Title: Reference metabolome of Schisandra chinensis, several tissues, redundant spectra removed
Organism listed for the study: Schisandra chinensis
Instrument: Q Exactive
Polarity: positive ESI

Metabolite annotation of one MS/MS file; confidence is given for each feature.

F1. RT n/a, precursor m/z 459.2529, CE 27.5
m 5-25% | 319.169 [C22H23O2+ loss of C8H12O2]; 95.086 [C7H11+]; 105.034 [C7H5O+]; 105.070 [C8H9+]; 345.185 [C24H25O2+ loss of C6H10O2]; 265.123 [C18H17O2+ loss of C12H18O2]; 67.055 [C5H7+]; 93.070 [C7H9+]; 91.055 [C7H7+]; 413.248 [C29H33O2+ loss of CH2O2]; 83.050 [C5H7O+]; 431.259 [C29H35O3+ loss of CO]; 217.101 [C17H13+]; 119.086 [C9H11+]; 231.117 [C18H15+]; 155.086 [C12H11+]; 157.101 [C12H13+]; 169.101 [C13H13+]; 277.123 [C19H17O2+ loss of C11H18O2]; 259.148 [C20H19+]; 193.101 [C15H13+]; 219.117 [C17H15+]; 207.117 [C16H15+]; 235.112 [C17H15O+]; 263.107 [C18H15O2+ loss of C12H20O2]; 301.159 [C22H21O+ loss of C8H14O3]; 143.086 [C11H11+]; 233.132 [C18H17+]; 81.071 [C6H9+]; 107.086 [C8H11+]; 213.091 [C14H13O2+]; 261.128 [C19H17O+ loss of C11H18O3]; 273.164 [C21H21+ loss of C9H14O4]; 179.085 [C14H11+]
s 25-60% | 441.242 [C30H33O3+ loss of H2O]
vs 60-100% | 459.253 [C30H35O4+ (precursor)]
Annotation: Tentative composition C30H35O4+.

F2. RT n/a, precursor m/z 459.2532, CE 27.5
m 5-25% | 239.143 [C17H19O+]; 131.086 [C10H11+]; 211.148 [C16H19+]; 143.086 [C11H11+]; 105.070 [C8H9+]; 155.086 [C12H11+]; 161.096 [C11H13O+]; 91.055 [C7H7+]; 107.086 [C8H11+]; 119.086 [C9H11+]; 169.101 [C13H13+]; 133.101 [C10H13+]; 432.261; 157.101 [C12H13+]; 423.232 [C30H31O2+ loss of 2 H2O]; 159.081 [C11H11O+]; 223.112 [C16H15O+]; 195.117 [C15H15+]; 145.101 [C11H13+]; 173.133 [C13H17+]; 389.248 [C27H33O2+ loss of C3H2O2]; 171.117 [C13H15+]; 79.055 [C6H7+]; 209.133 [C16H17+]; 133.065 [C9H9O+]; 197.133 [C15H17+]; 142.078; 135.081 [C9H11O+]; 156.093; 395.239 [C29H31O+ loss of CH2O2 + H2O]; 93.070 [C7H9+]; 181.101 [C14H13+]
s 25-60% | 459.253 [C30H35O4+ (precursor)]; 413.248 [C29H33O2+ loss of CH2O2]; 441.243 [C30H33O3+ loss of H2O]
vs 60-100% | 431.258 [C29H35O3+ loss of CO]
Annotation: The ion is C30H35O4+.

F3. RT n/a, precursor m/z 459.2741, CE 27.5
m 5-25% | 273.148; 97.102 [C7H13+]; 95.050 [C6H7O+]; 107.086 [C8H11+]; 107.050 [C7H7O+]; 125.096 [C8H13O+]; 95.086 [C7H11+]; 349.216 [C24H29O2+ loss of C3H10O4]; 129.070 [C10H9+]; 131.086 [C10H11+]; 121.065 [C8H9O+]; 119.086 [C9H11+]; 83.086 [C6H11+]; 117.070 [C9H9+]; 83.050 [C5H7O+]; 143.086 [C11H11+]; 109.102 [C8H13+]; 157.101 [C12H13+]; 403.248 [C24H35O5+ loss of C3H4O]; 55.019 [C3H3O+]; 189.113 [C9H17O4+]; 133.065 [C9H9O+]; 155.086 [C12H11+]
s 25-60% | 367.227 [C24H31O3+ loss of C3H8O3]; 385.237 [C24H33O4+ loss of C3H6O2]; 79.055 [C6H7+]; 81.034 [C5H5O+]; 55.055 [C4H7+]; 67.055 [C5H7+]; 91.055 [C7H7+]; 81.071 [C6H9+]; 145.065 [C10H9O+]; 105.070 [C8H9+]; 93.070 [C7H9+]; 193.122 [C12H17O2+]
vs 60-100% | 459.275 [C27H39O6+ (precursor)]
Annotation: The ion is C27H39O6+.

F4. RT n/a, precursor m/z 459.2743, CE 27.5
m 5-25% | 385.237 [C24H33O4+ loss of C3H6O2]; 129.070 [C10H9+]; 119.086 [C9H11+]; 83.086 [C6H11+]; 107.050 [C7H7O+]; 131.086 [C10H11+]; 97.102 [C7H13+]; 145.065 [C10H9O+]; 157.101 [C12H13+]; 175.112 [C12H15O+]; 133.101 [C10H13+]; 95.086 [C7H11+]; 107.086 [C8H11+]; 273.148 [C17H21O3+ loss of C10H18O3]; 147.117 [C11H15+]; 83.050 [C5H7O+]; 69.071 [C5H9+]; 121.065 [C8H9O+]; 117.070 [C9H9+]; 151.075 [C9H11O2+]; 349.216 [C24H29O2+ loss of C3H10O4]; 125.096 [C8H13O+]; 133.065 [C9H9O+]; 147.081 [C10H11O+]
s 25-60% | 91.055 [C7H7+]; 79.055 [C6H7+]; 193.122 [C12H17O2+]; 67.055 [C5H7+]; 81.071 [C6H9+]; 105.070 [C8H9+]; 95.050 [C6H7O+]; 55.055 [C4H7+]; 367.227 [C24H31O3+ loss of C3H8O3]; 93.070 [C7H9+]
vs 60-100% | 81.034 [C5H5O+]; 459.274 [C27H39O6+ (precursor)]
Annotation: The ion is C27H39O6+.

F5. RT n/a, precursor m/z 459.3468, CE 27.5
m 5-25% | 195.138; 189.127 [C13H17O+]; 131.086 [C10H11+]; 175.148 [C13H19+]; 165.091; 115.076; 149.097 [C10H13O+]
s 25-60% | 69.071 [C5H9+]; 135.117 [C10H15+]; 105.070 [C8H9+]; 109.102 [C8H13+]; 177.128; 67.055 [C5H7+]; 459.350 [C29H47O4+ (precursor)]; 161.133 [C12H17+]; 55.055 [C4H7+]; 79.055 [C6H7+]; 149.133 [C11H17+]; 163.112; 91.055 [C7H7+]; 145.102 [C11H13+]; 159.117 [C12H15+]; 83.086 [C6H11+]; 105.034; 123.117 [C9H15+]; 209.154; 175.112 [C12H15O+]; 221.153
vs 60-100% | 121.101 [C9H13+]; 95.086 [C7H11+]; 107.086 [C8H11+]; 119.086 [C9H11+]; 81.071 [C6H9+]; 133.101 [C10H13+]; 93.070 [C7H9+]; 147.117 [C11H15+]
Annotation: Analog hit: a known compound | CC(C(O)C=CC(C)(C)O)C1CCC2(C)C3C(=O)C=C4C(CCC(O)C4(C)C)C3(C)CCC12C | [M+H]+ | delta -14.0157 | -CH2. So [M+H]+ of C29H46O4. Most simply one CH2 fewer (demethylated form or lower homolog), position undetermined. The scaffold is a hypothesis.

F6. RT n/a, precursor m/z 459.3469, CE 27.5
m 5-25% | 163.148 [C12H19+]; 147.117 [C11H15+]; 99.044 [C5H7O2+]; 145.101 [C11H13+]; 83.050 [C5H7O+]; 459.346 [C29H47O4+ (precursor)]; 441.335; 151.076 [C9H11O2+]; 203.106 [C13H15O2+]
s 25-60% | 71.086 [C5H11+]; 275.273 [C20H35+ loss of C9H12O4]; 83.086 [C6H11+]; 165.091 [C10H13O2+]; 149.133 [C11H17+]; 55.055 [C4H7+]; 135.117 [C10H15+]; 127.039 [C6H7O3+]; 67.055 [C5H7+]; 105.070 [C8H9+]; 119.086 [C9H11+]; 123.117 [C9H15+]; 133.101 [C10H13+]; 79.055 [C6H7+]; 137.060 [C8H9O2+]; 91.055 [C7H7+]; 85.102 [C6H13+]; 97.102 [C7H13+]
vs 60-100% | 81.071 [C6H9+]; 121.101 [C9H13+]; 125.060 [C7H9O2+]; 95.086 [C7H11+]; 93.070 [C7H9+]; 107.086 [C8H11+]; 69.071 [C5H9+]; 57.071 [C4H9+]; 109.102 [C8H13+]
Annotation: The ion is C29H47O4+. Likely class: Prenol lipids.

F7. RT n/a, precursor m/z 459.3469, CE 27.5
m 5-25% | 163.148 [C12H19+]; 147.117 [C11H15+]; 99.044 [C5H7O2+]; 145.101 [C11H13+]; 83.050 [C5H7O+]; 459.346 [C29H47O4+ (precursor)]; 441.335; 151.076 [C9H11O2+]; 203.106 [C13H15O2+]
s 25-60% | 71.086 [C5H11+]; 275.273 [C20H35+ loss of C9H12O4]; 83.086 [C6H11+]; 165.091 [C10H13O2+]; 149.133 [C11H17+]; 55.055 [C4H7+]; 135.117 [C10H15+]; 127.039 [C6H7O3+]; 67.055 [C5H7+]; 105.070 [C8H9+]; 119.086 [C9H11+]; 123.117 [C9H15+]; 133.101 [C10H13+]; 79.055 [C6H7+]; 137.060 [C8H9O2+]; 91.055 [C7H7+]; 85.102 [C6H13+]; 97.102 [C7H13+]
vs 60-100% | 81.071 [C6H9+]; 121.101 [C9H13+]; 125.060 [C7H9O2+]; 95.086 [C7H11+]; 93.070 [C7H9+]; 107.086 [C8H11+]; 69.071 [C5H9+]; 57.071 [C4H9+]; 109.102 [C8H13+]
Annotation: The ion is C29H47O4+. Likely class: Prenol lipids.

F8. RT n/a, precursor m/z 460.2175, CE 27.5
w 0-5% | 75.045 [C3H7O2+]; 127.039 [C6H7O3+]
m 5-25% | 147.065 [C6H11O4+]; 57.034 [C3H5O+]; 97.029 [C5H5O2+]; 164.092 [C6H14NO4+]; 83.050 [C5H7O+]
s 25-60% | 129.055 [C6H9O3+]
vs 60-100% | 85.029 [C4H5O2+]; 71.050 [C4H7O+]
Annotation: C21H34NO10+; most likely C21H30O10 as [M+NH4]+. No structure assigned.
Possible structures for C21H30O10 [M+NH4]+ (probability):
Lusitanicoside, C=CCc1ccc(OC2OC(COC3OC(C)C(O)C(O)C3O)C(O)C(O)C2O)cc1 0.18
other 0.82

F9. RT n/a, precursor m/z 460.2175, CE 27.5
w 0-5% | 75.045 [C3H7O2+]; 127.039 [C6H7O3+]
m 5-25% | 147.065 [C6H11O4+]; 57.034 [C3H5O+]; 97.029 [C5H5O2+]; 164.092 [C6H14NO4+]; 83.050 [C5H7O+]
s 25-60% | 129.055 [C6H9O3+]
vs 60-100% | 85.029 [C4H5O2+]; 71.050 [C4H7O+]
Annotation: C21H34NO10+; most likely C21H30O10 as [M+NH4]+. No structure assigned.
Possible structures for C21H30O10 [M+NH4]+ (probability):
Lusitanicoside, C=CCc1ccc(OC2OC(COC3OC(C)C(O)C(O)C3O)C(O)C(O)C2O)cc1 0.18
other 0.82

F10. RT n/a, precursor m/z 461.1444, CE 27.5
w 0-5% | 377.102 [C22H17O6+ loss of CH8O4]; 443.133 [C23H23O9+ loss of H2O]
m 5-25% | 365.102 [C21H17O6+ loss of C2H8O4]; 205.050 [C11H9O4+]; 235.060 [C12H11O5+]; 395.113 [C22H19O7+ loss of CH6O3]; 425.123 [C23H21O8+ loss of 2 H2O]; 407.113 [C23H19O7+ loss of 3 H2O]; 389.102 [C23H17O6+ loss of H8O4]; 231.065 [C13H11O4+]
s 25-60% | 311.091 [C18H15O5+ loss of C5H10O5]; 341.102 [C19H17O6+ loss of C4H8O4]
vs 60-100% | 107.050 [C7H7O+]
Annotation: C23H25O10+; most likely C23H24O10 as [M+H]+. No structure assigned.

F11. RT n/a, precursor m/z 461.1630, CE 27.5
w 0-5% | 317.084 [C11H18NaO9+ loss of C7H12O3]; 144.081; 283.174; 359.030; 89.060 [C4H9O2+]; 329.081; 265.144 [C15H21O4+ loss of C3H9NaO8]; 330.122
m 5-25% | 329.121 [C13H22NaO8+ loss of C5H8O4]
vs 60-100% | 461.163 [C18H30NaO12+ (precursor)]
Annotation: C18H30NaO12+; most likely C18H30O12 as [M+Na]+. No structure assigned.

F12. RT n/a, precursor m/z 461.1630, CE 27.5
w 0-5% | 317.084 [C11H18NaO9+ loss of C7H12O3]; 144.081; 283.174; 359.030; 89.060 [C4H9O2+]; 329.081; 265.144 [C15H21O4+ loss of C3H9NaO8]; 330.122
m 5-25% | 329.121 [C13H22NaO8+ loss of C5H8O4]
vs 60-100% | 461.163 [C18H30NaO12+ (precursor)]
Annotation: C18H30NaO12+; most likely C18H30O12 as [M+Na]+. No structure assigned.

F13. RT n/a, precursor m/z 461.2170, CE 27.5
m 5-25% | 411.180 [C24H27O6+ loss of CH6O2]; 323.127; 337.143; 355.155 [C21H23O5+ loss of C4H10O3]; 313.107; 386.173 [C22H26O6+•]; 318.110 [C17H18O6+•]; 338.150; 69.040; 345.134 [C19H21O6+ loss of C6H12O2]; 327.123 [C19H19O5+ loss of C6H14O3]; 298.084 [C17H14O5+•]; 339.122; 359.149 [C20H23O6+ loss of C5H10O2]; 373.128; 297.076; 295.133 [C19H19O3+ loss of C6H14O5]; 279.101; 332.126; 317.103 [C17H17O6+ loss of C8H16O2]; 444.210; 281.081; 341.103; 396.157; 308.105; 354.146; 307.096; 312.099; 299.091; 330.109; 356.124
s 25-60% | 369.170 [C22H25O5+ loss of C3H8O3]; 370.177 [C22H26O5+•]; 412.187 [C24H28O6+•]
vs 60-100% | 443.206 [C25H31O7+ loss of H2O]; 401.196 [C23H29O6+ loss of C2H4O2]
Annotation: C25H33O8+; most likely C25H32O8 as [M+H]+. No structure assigned. Likely class: Tannins.
Possible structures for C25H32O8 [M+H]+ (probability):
COc1cc2c(c(OC)c1OC)-c1c(cc(OC)c(OC(C)=O)c1OC)CC(C)(O)C(C)C2 0.08
COc1cc2c(c(OC)c1OC)-c1c(cc(OC(C)=O)c(OC)c1OC)CC(C)C(C)(O)C2 (in silico) 0.05
COc1cc2c(c(OC)c1OC)-c1c(cc(OC)c(OC)c1OC(C)=O)CC(C)C(C)(O)C2 (in silico) 0.04
other 0.83

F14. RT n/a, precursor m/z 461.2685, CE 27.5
w 0-5% | 192.094 [C15H12+•]; 179.085 [C14H11+]; 119.086 [C9H11+]; 67.055 [C5H7+]; 231.117 [C18H15+]; 81.071 [C6H9+]; 181.101 [C14H13+]; 206.109 [C16H14+•]; 93.070 [C7H9+]; 245.133 [C19H17+]; 107.086 [C8H11+]; 145.101 [C11H13+]; 217.102 [C17H13+]; 143.086 [C11H11+]; 131.086 [C10H11+]; 157.101 [C12H13+]; 79.055 [C6H7+]; 83.050 [C5H7O+]; 91.055 [C7H7+]
m 5-25% | 207.117 [C16H15+]; 155.086 [C12H11+]; 261.164 [C20H21+]; 443.259 [C30H35O3+ loss of H2O]; 233.133 [C18H17+]; 195.117 [C15H15+]; 193.101 [C15H13+]; 95.086 [C7H11+]; 219.117 [C17H15+]; 247.148 [C19H19+]; 267.138 [C18H19O2+ loss of C12H18O2]; 221.132 [C17H17+]; 105.070 [C8H9+]; 169.101 [C13H13+]; 321.185 [C22H25O2+ loss of C8H12O2]; 205.101 [C16H13+]
vs 60-100% | 461.269 [C30H37O4+ (precursor)]
Annotation: The ion is C30H37O4+.

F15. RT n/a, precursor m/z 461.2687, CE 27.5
w 0-5% | 67.055 [C5H7+]; 179.086 [C14H11+]; 205.101 [C16H13+]; 245.133 [C19H17+]; 91.055 [C7H7+]; 157.101 [C12H13+]; 143.086 [C11H11+]; 415.263 [C29H35O2+ loss of CH2O2]; 307.170 [C21H23O2+ loss of C9H14O2]; 119.086 [C9H11+]; 192.093 [C15H12+•]; 167.086 [C13H11+]; 275.180 [C21H23+ loss of C9H14O4]; 303.175 [C22H23O+ loss of C8H14O3]; 231.117 [C18H15+]
m 5-25% | 443.258 [C30H35O3+ loss of H2O]; 207.117 [C16H15+]; 155.086 [C12H11+]; 95.086 [C7H11+]; 221.133 [C17H17+]; 169.102 [C13H13+]; 233.132 [C18H17+]; 267.138 [C18H19O2+ loss of C12H18O2]; 219.117 [C17H15+]; 105.070 [C8H9+]; 93.070 [C7H9+]; 193.101 [C15H13+]; 81.071 [C6H9+]; 261.163; 195.117 [C15H15+]; 321.185 [C22H25O2+ loss of C8H12O2]; 206.109 [C16H14+•]; 247.148 [C19H19+]; 107.086 [C8H11+]; 181.101 [C14H13+]
vs 60-100% | 461.269 [C30H37O4+ (precursor)]
Annotation: The ion is C30H37O4+.

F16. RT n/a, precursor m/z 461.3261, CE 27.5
w 0-5% | 173.096 [C12H13O+]; 105.070 [C8H9+]; 109.102 [C8H13+]; 145.101 [C11H13+]; 190.099; 91.055 [C7H7+]; 162.068
m 5-25% | 165.091 [C10H13O2+]; 95.086 [C7H11+]; 135.081 [C9H11O+]; 123.081 [C8H11O+]; 81.071 [C6H9+]; 176.083; 163.112 [C11H15O+]; 67.055 [C5H7+]; 111.044 [C6H7O2+]; 159.080 [C11H11O+]; 219.138 [C14H19O2+]; 461.331 [C28H45O5+ (precursor)]; 149.096 [C10H13O+]; 131.086 [C10H11+]
vs 60-100% | 191.107 [C12H15O2+]; 151.075 [C9H11O2+]; 177.091 [C11H13O2+]; 205.122 [C13H17O2+]
Annotation: The ion is C28H45O5+.

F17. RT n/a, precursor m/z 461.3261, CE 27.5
w 0-5% | 190.099; 91.055 [C7H7+]; 192.110; 145.101 [C11H13+]; 443.186; 162.068; 415.319; 131.086 [C10H11+]
m 5-25% | 81.071 [C6H9+]; 95.086 [C7H11+]; 135.081 [C9H11O+]; 165.091 [C10H13O2+]; 123.081 [C8H11O+]; 176.083; 227.106 [C15H15O2+]; 111.044 [C6H7O2+]; 163.112 [C11H15O+]; 137.060 [C8H9O2+]; 461.327 [C28H45O5+ (precursor)]; 173.096 [C12H13O+]; 159.081 [C11H11O+]; 67.055 [C5H7+]; 219.138 [C14H19O2+]; 149.096 [C10H13O+]
vs 60-100% | 191.107 [C12H15O2+]; 151.075 [C9H11O2+]; 205.122 [C13H17O2+]; 177.091 [C11H13O2+]
Annotation: The ion is C28H45O5+.

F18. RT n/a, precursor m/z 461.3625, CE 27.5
m 5-25% | 83.086 [C6H11+]; 105.070 [C8H9+]; 93.070 [C7H9+]; 109.065 [C7H9O+]; 161.060 [C10H9O2+]; 79.055 [C6H7+]; 109.102 [C8H13+]; 133.065 [C9H9O+]; 107.086 [C8H11+]; 67.055 [C5H7+]; 97.102 [C7H13+]; 57.071 [C4H9+]; 165.091 [C10H13O2+]; 83.050 [C5H7O+]; 91.055 [C7H7+]; 415.358 [C28H47O2+ loss of CH2O2]; 123.117 [C9H15+]; 135.080 [C9H11O+]; 119.086 [C9H11+]; 444.361; 121.102 [C9H13+]; 155.086 [C12H11+]; 123.080 [C8H11O+]; 71.086 [C5H11+]; 111.117 [C8H15+]; 155.071 [C8H11O3+]
s 25-60% | 125.060 [C7H9O2+]; 69.071 [C5H9+]; 81.071 [C6H9+]; 151.076 [C9H11O2+]; 95.086 [C7H11+]; 167.071 [C9H11O3+]; 55.055 [C4H7+]
vs 60-100% | 443.352 [C29H47O3+ loss of H2O]; 179.070 [C10H11O3+]; 137.060 [C8H9O2+]
Annotation: The ion is C29H49O4+. Likely class: Prenol lipids.
